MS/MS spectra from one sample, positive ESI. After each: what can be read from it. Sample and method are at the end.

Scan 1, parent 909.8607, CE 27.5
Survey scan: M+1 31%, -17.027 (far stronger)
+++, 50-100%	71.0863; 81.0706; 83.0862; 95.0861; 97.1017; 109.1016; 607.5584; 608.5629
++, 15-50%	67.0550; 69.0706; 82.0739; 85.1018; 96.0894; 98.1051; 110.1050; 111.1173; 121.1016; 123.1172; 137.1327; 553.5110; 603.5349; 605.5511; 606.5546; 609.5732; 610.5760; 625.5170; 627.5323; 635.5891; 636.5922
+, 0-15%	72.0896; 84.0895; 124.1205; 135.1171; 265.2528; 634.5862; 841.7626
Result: Ion formula C56H113N2O6+; adduct and structure open. This ion alone may not settle the call. Estimated probability 0.98. RT = 23.6 min.
Peak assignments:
67.0550 C5H7+
69.0706 C5H9+
71.0863 C5H11+
81.0706 C6H9+
83.0862 C6H11+
85.1018 C6H13+
95.0861 C7H11+
97.1017 C7H13+
109.1016 C8H13+
111.1173 C8H15+
137.1327 C10H17+
603.5349 C34H71N2O6+
605.5511 C34H73N2O6+
608.5629 C38H74NO4+
627.5323 C36H71N2O6+

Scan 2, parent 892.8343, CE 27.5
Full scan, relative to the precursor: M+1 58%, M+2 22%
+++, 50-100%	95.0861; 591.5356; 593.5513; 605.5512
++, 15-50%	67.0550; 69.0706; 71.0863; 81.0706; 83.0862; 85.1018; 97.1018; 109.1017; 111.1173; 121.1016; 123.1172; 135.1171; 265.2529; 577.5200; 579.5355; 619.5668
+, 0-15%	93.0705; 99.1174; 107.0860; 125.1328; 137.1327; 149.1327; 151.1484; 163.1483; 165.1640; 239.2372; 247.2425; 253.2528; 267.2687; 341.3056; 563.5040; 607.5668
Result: [M+NH4]+ of TG 53:1, C56H106O6 (rule-based lipid annotation). RT = 23.6 min.
Peak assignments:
67.0550 C5H7+
69.0706 C5H9+
71.0863 C5H11+
81.0706 C6H9+
83.0862 C6H11+
85.1018 C6H13+
93.0705 C7H9+
95.0861 C7H11+
97.1018 C7H13+
99.1174 C7H15+
107.0860 C8H11+
109.1017 C8H13+
111.1173 C8H15+
125.1328 C9H17+
137.1327 C10H17+
149.1327 C11H17+
151.1484 C11H19+
165.1640 C12H21+
239.2372 C16H31O+
247.2425 C18H31+
267.2687 C18H35O+
341.3056 C21H41O3+
577.5200 C37H69O4+
579.5355 C37H71O4+
591.5356 C38H71O4+
593.5513 C38H73O4+
605.5512 C39H73O4+
607.5668 C39H75O4+
619.5668 C40H75O4+

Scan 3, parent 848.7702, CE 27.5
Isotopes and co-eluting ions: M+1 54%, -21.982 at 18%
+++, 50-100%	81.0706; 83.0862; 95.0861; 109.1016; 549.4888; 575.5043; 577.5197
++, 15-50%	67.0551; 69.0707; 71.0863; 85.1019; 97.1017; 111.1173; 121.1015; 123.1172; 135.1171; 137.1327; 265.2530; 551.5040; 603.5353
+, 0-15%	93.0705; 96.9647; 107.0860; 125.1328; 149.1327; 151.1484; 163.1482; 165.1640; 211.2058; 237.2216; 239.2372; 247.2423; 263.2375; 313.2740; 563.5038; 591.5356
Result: [M+NH4]+ of TG 50:2, C53H98O6 (rule-based lipid annotation). Sum composition; the individual chains are not resolved. RT = 23.6 min.
Peak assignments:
67.0551 C5H7+
69.0707 C5H9+
71.0863 C5H11+
81.0706 C6H9+
83.0862 C6H11+
85.1019 C6H13+
93.0705 C7H9+
95.0861 C7H11+
97.1017 C7H13+
107.0860 C8H11+
109.1016 C8H13+
111.1173 C8H15+
125.1328 C9H17+
137.1327 C10H17+
149.1327 C11H17+
151.1484 C11H19+
163.1482 C12H19+
165.1640 C12H21+
211.2058 C14H27O+
237.2216 C16H29O+
239.2372 C16H31O+
247.2423 C18H31+
263.2375 C18H31O+
265.2530 C18H33O+
549.4888 C35H65O4+
575.5043 C37H67O4+
591.5356 C38H71O4+

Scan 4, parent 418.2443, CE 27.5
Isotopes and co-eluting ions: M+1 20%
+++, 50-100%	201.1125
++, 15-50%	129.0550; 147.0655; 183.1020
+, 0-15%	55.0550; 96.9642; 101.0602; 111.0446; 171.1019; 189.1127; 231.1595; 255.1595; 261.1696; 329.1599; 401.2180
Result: Ion formula C20H36NO8+; adduct and structure open. Estimated probability 1.00. RT = 23.6 min.
Peak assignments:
55.0550 C4H7+
101.0602 C5H9O2+
111.0446 C6H7O2+
129.0550 C6H9O3+
147.0655 C6H11O4+
171.1019 C9H15O3+
183.1020 C10H15O3+
201.1125 C10H17O4+
255.1595 C14H23O4+
401.2180 C20H33O8+

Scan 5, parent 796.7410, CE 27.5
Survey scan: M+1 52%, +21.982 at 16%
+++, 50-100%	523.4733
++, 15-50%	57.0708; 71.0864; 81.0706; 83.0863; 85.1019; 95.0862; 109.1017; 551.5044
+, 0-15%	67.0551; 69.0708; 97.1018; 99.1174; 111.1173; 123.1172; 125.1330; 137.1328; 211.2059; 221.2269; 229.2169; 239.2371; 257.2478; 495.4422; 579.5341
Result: triacylglycerol; TG 46:0; C49H94O6; [M+NH4]+. RT = 23.6 min.
Peak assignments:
57.0708 C4H9+
67.0551 C5H7+
69.0708 C5H9+
71.0864 C5H11+
81.0706 C6H9+
83.0863 C6H11+
85.1019 C6H13+
95.0862 C7H11+
97.1018 C7H13+
109.1017 C8H13+
111.1173 C8H15+
137.1328 C10H17+
211.2059 C14H27O+
495.4422 C31H59O4+
523.4733 C33H63O4+
551.5044 C35H67O4+

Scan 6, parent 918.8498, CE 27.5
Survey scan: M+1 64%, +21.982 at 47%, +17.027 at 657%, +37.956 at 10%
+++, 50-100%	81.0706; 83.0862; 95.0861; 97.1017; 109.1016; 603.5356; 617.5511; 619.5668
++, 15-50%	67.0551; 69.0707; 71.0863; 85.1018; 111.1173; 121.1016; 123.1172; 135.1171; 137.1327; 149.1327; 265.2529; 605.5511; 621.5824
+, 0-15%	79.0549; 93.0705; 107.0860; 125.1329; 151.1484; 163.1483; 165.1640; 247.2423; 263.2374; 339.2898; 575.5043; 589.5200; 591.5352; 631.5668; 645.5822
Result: Lipid: TG 55:2 (C58H108O6, [M+NH4]+). Sum composition; the individual chains are not resolved. RT = 23.6 min.
Peak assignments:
67.0551 C5H7+
69.0707 C5H9+
71.0863 C5H11+
79.0549 C6H7+
81.0706 C6H9+
83.0862 C6H11+
85.1018 C6H13+
93.0705 C7H9+
95.0861 C7H11+
97.1017 C7H13+
107.0860 C8H11+
109.1016 C8H13+
111.1173 C8H15+
125.1329 C9H17+
137.1327 C10H17+
149.1327 C11H17+
151.1484 C11H19+
163.1483 C12H19+
165.1640 C12H21+
247.2423 C18H31+
263.2374 C18H31O+
339.2898 C21H39O3+
575.5043 C37H67O4+
589.5200 C38H69O4+
603.5356 C39H71O4+
605.5511 C39H73O4+
617.5511 C40H73O4+
619.5668 C40H75O4+

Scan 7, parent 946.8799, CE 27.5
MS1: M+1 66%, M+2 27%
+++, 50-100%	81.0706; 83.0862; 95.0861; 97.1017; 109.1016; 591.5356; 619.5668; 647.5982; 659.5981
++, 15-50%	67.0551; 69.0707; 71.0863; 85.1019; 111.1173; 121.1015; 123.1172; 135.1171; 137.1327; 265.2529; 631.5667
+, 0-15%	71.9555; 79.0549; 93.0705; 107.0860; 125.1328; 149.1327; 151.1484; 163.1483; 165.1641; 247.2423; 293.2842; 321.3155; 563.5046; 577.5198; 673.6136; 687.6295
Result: Lipid: TG 57:2 (C60H112O6, [M+NH4]+). Only the total of carbons and double bonds is known. RT = 23.7 min.
Peak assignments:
67.0551 C5H7+
69.0707 C5H9+
71.0863 C5H11+
79.0549 C6H7+
81.0706 C6H9+
83.0862 C6H11+
85.1019 C6H13+
93.0705 C7H9+
95.0861 C7H11+
97.1017 C7H13+
107.0860 C8H11+
109.1016 C8H13+
111.1173 C8H15+
125.1328 C9H17+
137.1327 C10H17+
149.1327 C11H17+
151.1484 C11H19+
163.1483 C12H19+
165.1641 C12H21+
247.2423 C18H31+
563.5046 C36H67O4+
577.5198 C37H69O4+
591.5356 C38H71O4+
619.5668 C40H75O4+
647.5982 C42H79O4+
687.6295 C45H83O4+

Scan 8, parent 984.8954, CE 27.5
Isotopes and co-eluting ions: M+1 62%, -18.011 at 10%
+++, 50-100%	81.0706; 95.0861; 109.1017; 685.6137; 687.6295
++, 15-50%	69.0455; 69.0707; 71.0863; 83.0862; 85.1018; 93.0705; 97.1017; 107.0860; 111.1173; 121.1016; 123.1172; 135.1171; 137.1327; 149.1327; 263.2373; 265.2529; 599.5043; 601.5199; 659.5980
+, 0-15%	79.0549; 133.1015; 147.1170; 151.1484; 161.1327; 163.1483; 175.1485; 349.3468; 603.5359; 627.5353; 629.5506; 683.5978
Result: triacylglycerol; TG 60:4; C63H114O6; [M+NH4]+. Sum composition; the individual chains are not resolved. RT = 23.7 min.
Peak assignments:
69.0707 C5H9+
71.0863 C5H11+
79.0549 C6H7+
81.0706 C6H9+
83.0862 C6H11+
85.1018 C6H13+
93.0705 C7H9+
95.0861 C7H11+
97.1017 C7H13+
107.0860 C8H11+
109.1017 C8H13+
111.1173 C8H15+
133.1015 C10H13+
137.1327 C10H17+
147.1170 C11H15+
149.1327 C11H17+
151.1484 C11H19+
161.1327 C12H17+
163.1483 C12H19+
175.1485 C13H19+
263.2373 C18H31O+
265.2529 C18H33O+
599.5043 C39H67O4+
601.5199 C39H69O4+
603.5359 C39H71O4+
687.6295 C45H83O4+

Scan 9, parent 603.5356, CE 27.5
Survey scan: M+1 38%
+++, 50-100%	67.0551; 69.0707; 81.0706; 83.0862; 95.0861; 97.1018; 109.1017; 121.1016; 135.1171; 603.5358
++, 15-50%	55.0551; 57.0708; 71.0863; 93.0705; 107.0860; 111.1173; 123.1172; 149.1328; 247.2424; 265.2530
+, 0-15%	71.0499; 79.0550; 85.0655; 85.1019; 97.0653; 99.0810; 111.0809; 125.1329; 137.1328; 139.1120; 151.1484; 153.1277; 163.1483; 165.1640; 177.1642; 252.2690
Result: Ion formula C39H71O4+; adduct and structure open. Estimated probability 1.00. RT = 23.7 min.
Peak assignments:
55.0551 C4H7+
57.0708 C4H9+
67.0551 C5H7+
69.0707 C5H9+
71.0499 C4H7O+
71.0863 C5H11+
79.0550 C6H7+
81.0706 C6H9+
83.0862 C6H11+
85.0655 C5H9O+
85.1019 C6H13+
93.0705 C7H9+
95.0861 C7H11+
97.0653 C6H9O+
97.1018 C7H13+
107.0860 C8H11+
109.1017 C8H13+
111.0809 C7H11O+
111.1173 C8H15+
125.1329 C9H17+
137.1328 C10H17+
139.1120 C9H15O+
149.1328 C11H17+
151.1484 C11H19+
153.1277 C10H17O+
163.1483 C12H19+
165.1640 C12H21+
247.2424 C18H31+
265.2530 C18H33O+
603.5358 precursor

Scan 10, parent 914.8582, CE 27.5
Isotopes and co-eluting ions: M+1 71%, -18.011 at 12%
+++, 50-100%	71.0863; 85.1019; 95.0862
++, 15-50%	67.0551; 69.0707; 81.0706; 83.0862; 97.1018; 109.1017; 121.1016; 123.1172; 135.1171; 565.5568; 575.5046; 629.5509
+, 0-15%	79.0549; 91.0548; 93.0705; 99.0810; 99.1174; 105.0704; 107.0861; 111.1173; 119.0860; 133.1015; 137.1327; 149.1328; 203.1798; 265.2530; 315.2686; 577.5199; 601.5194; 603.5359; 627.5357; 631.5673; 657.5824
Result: Ion formula C59H112NO5+; adduct and structure open. This ion alone may not settle the call. Estimated probability 0.93. RT = 23.7 min.
Peak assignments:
67.0551 C5H7+
69.0707 C5H9+
71.0863 C5H11+
79.0549 C6H7+
81.0706 C6H9+
83.0862 C6H11+
85.1019 C6H13+
91.0548 C7H7+
93.0705 C7H9+
95.0862 C7H11+
97.1018 C7H13+
99.0810 C6H11O+
99.1174 C7H15+
105.0704 C8H9+
107.0861 C8H11+
109.1017 C8H13+
111.1173 C8H15+
119.0860 C9H11+
133.1015 C10H13+
137.1327 C10H17+
149.1328 C11H17+
203.1798 C15H23+
265.2530 C18H33O+
565.5568 C37H73O3+
575.5046 C37H67O4+
577.5199 C37H69O4+
603.5359 C39H71O4+
631.5673 C41H75O4+

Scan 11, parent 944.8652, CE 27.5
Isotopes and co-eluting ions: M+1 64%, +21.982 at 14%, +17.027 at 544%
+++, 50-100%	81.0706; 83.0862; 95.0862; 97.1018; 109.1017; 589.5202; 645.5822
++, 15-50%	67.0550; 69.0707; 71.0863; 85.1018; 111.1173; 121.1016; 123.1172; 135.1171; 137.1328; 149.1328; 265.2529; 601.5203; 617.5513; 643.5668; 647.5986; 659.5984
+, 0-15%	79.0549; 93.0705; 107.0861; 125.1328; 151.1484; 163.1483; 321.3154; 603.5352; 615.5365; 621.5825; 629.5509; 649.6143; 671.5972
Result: [M+NH4]+ of TG 57:3, C60H110O6 (rule-based lipid annotation). Sum composition; the individual chains are not resolved. RT = 23.7 min.
Peak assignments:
67.0550 C5H7+
69.0707 C5H9+
71.0863 C5H11+
79.0549 C6H7+
81.0706 C6H9+
83.0862 C6H11+
85.1018 C6H13+
93.0705 C7H9+
95.0862 C7H11+
97.1018 C7H13+
107.0861 C8H11+
109.1017 C8H13+
111.1173 C8H15+
125.1328 C9H17+
137.1328 C10H17+
149.1328 C11H17+
151.1484 C11H19+
163.1483 C12H19+
589.5202 C38H69O4+
601.5203 C39H69O4+
615.5365 C40H71O4+
617.5513 C40H73O4+
621.5825 C40H77O4+
647.5986 C42H79O4+
649.6143 C42H81O4+
659.5984 C43H79O4+

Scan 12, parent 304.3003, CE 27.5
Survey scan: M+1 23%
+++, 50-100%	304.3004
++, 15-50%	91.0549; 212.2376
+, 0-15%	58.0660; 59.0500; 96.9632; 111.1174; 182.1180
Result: Benzododecinium, CCCCCCCCCCCC[N+](C)(C)Cc1ccccc1 or a close isomer (C21H38N, [M]+). Class: Benzene and substituted derivatives. Estimated probability 0.99. RT = 23.7 min.
Peak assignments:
58.0660 C3H8N+
91.0549 C7H7+
111.1174 C8H15+
212.2376 C14H30N+
304.3004 precursor
Chance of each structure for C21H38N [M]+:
Benzododecinium, CCCCCCCCCCCC[N+](C)(C)Cc1ccccc1, p=99%
something else, p=1%

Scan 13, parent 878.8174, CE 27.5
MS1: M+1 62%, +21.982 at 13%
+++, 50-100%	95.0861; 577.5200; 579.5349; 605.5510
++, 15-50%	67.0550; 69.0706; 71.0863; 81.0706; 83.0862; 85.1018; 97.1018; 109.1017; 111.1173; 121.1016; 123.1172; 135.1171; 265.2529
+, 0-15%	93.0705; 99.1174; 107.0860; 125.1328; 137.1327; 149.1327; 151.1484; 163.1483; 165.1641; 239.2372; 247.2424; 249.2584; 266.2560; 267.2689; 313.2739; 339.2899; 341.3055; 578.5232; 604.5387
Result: Level 3: TG 52:1 | C55H104O6 | [M+NH4]+. RT = 23.7 min.
Peak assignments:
67.0550 C5H7+
69.0706 C5H9+
71.0863 C5H11+
81.0706 C6H9+
83.0862 C6H11+
85.1018 C6H13+
93.0705 C7H9+
95.0861 C7H11+
97.1018 C7H13+
99.1174 C7H15+
107.0860 C8H11+
109.1017 C8H13+
111.1173 C8H15+
125.1328 C9H17+
137.1327 C10H17+
149.1327 C11H17+
151.1484 C11H19+
165.1641 C12H21+
239.2372 C16H31O+
247.2424 C18H31+
265.2529 C18H33O+
267.2689 C18H35O+
577.5200 C37H69O4+

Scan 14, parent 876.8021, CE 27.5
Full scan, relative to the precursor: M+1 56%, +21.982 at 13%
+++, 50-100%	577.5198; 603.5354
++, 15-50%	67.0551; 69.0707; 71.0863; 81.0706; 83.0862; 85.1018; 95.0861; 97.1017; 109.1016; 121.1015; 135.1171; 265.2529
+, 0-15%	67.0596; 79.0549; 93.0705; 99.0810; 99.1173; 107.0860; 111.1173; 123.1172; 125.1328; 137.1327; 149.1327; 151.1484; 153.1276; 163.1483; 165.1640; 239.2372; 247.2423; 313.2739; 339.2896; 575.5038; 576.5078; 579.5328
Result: Level 3: TG 52:2 | C55H102O6 | [M+NH4]+. Sum composition; the individual chains are not resolved. RT = 23.7 min.
Peak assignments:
67.0551 C5H7+
69.0707 C5H9+
71.0863 C5H11+
81.0706 C6H9+
83.0862 C6H11+
85.1018 C6H13+
93.0705 C7H9+
95.0861 C7H11+
97.1017 C7H13+
107.0860 C8H11+
109.1016 C8H13+
111.1173 C8H15+
137.1327 C10H17+
149.1327 C11H17+
151.1484 C11H19+
239.2372 C16H31O+
247.2423 C18H31+
577.5198 C37H69O4+

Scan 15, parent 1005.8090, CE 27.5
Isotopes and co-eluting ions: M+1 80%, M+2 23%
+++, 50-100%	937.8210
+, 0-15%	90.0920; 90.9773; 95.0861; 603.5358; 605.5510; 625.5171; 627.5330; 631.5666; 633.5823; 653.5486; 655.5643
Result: No confident match or formula. RT = 23.7 min

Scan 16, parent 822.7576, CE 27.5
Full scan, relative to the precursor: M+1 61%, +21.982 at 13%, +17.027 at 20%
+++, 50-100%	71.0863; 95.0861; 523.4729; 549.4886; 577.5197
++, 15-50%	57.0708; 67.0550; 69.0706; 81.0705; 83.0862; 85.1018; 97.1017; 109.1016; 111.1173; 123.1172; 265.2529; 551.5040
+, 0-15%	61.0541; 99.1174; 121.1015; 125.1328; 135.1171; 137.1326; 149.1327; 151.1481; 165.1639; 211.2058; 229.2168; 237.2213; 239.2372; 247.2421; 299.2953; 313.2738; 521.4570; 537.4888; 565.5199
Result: Lipid: TG 48:1 (C51H96O6, [M+NH4]+). RT = 23.7 min.
Peak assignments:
57.0708 C4H9+
67.0550 C5H7+
69.0706 C5H9+
71.0863 C5H11+
81.0705 C6H9+
83.0862 C6H11+
85.1018 C6H13+
95.0861 C7H11+
97.1017 C7H13+
109.1016 C8H13+
111.1173 C8H15+
125.1328 C9H17+
137.1326 C10H17+
149.1327 C11H17+
151.1481 C11H19+
211.2058 C14H27O+
229.2168 C14H29O2+
239.2372 C16H31O+
523.4729 C33H63O4+
537.4888 C34H65O4+
549.4886 C35H65O4+
565.5199 C36H69O4+

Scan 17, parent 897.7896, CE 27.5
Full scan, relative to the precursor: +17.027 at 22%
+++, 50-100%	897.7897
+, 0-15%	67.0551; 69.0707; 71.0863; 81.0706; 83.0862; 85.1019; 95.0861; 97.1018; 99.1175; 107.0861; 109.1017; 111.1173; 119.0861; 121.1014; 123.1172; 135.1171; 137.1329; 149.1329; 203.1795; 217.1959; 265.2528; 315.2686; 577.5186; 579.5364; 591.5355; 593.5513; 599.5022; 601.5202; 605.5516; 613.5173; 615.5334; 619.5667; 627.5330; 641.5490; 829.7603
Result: Likely formula C56H106O6 ([M+Na]+, ion C56H106NaO6+). Estimated probability 0.90. RT = 23.7 min.
Peak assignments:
67.0551 C5H7+
69.0707 C5H9+
71.0863 C5H11+
81.0706 C6H9+
83.0862 C6H11+
85.1019 C6H13+
95.0861 C7H11+
97.1018 C7H13+
99.1175 C7H15+
107.0861 C8H11+
109.1017 C8H13+
111.1173 C8H15+
119.0861 C9H11+
137.1329 C10H17+
149.1329 C11H17+
203.1795 C15H23+
217.1959 C16H25+
577.5186 C35H70NaO4+
599.5022 C37H68NaO4+
615.5334 C38H72NaO4+
619.5667 C38H76NaO4+
641.5490 C40H74NaO4+
897.7897 precursor

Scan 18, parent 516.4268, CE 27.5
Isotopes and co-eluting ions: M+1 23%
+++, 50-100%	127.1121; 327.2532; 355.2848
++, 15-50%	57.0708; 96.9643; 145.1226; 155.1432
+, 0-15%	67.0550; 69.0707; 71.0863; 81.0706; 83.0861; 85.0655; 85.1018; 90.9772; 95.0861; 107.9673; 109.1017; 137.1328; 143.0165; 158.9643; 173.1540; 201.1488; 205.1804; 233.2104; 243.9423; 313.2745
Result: Likely formula C29H54O6 ([M+NH4]+, ion C29H58NO6+). Estimated probability 0.99. RT = 23.7 min.
Peak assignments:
57.0708 C4H9+
67.0550 C5H7+
71.0863 C5H11+
81.0706 C6H9+
85.1018 C6H13+
95.0861 C7H11+
109.1017 C8H13+
127.1121 C8H15O+
145.1226 C8H17O2+
155.1432 C10H19O+
173.1540 C10H21O2+
205.1804 C11H25O3+
355.2848 C21H39O4+

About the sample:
Species: Homo sapiens
Acquired on: Thermo Q Exactive Orbitrap
Extract: hexane phase (neutral lipids)
Material: adipose tissue
Clinical group: healthy
This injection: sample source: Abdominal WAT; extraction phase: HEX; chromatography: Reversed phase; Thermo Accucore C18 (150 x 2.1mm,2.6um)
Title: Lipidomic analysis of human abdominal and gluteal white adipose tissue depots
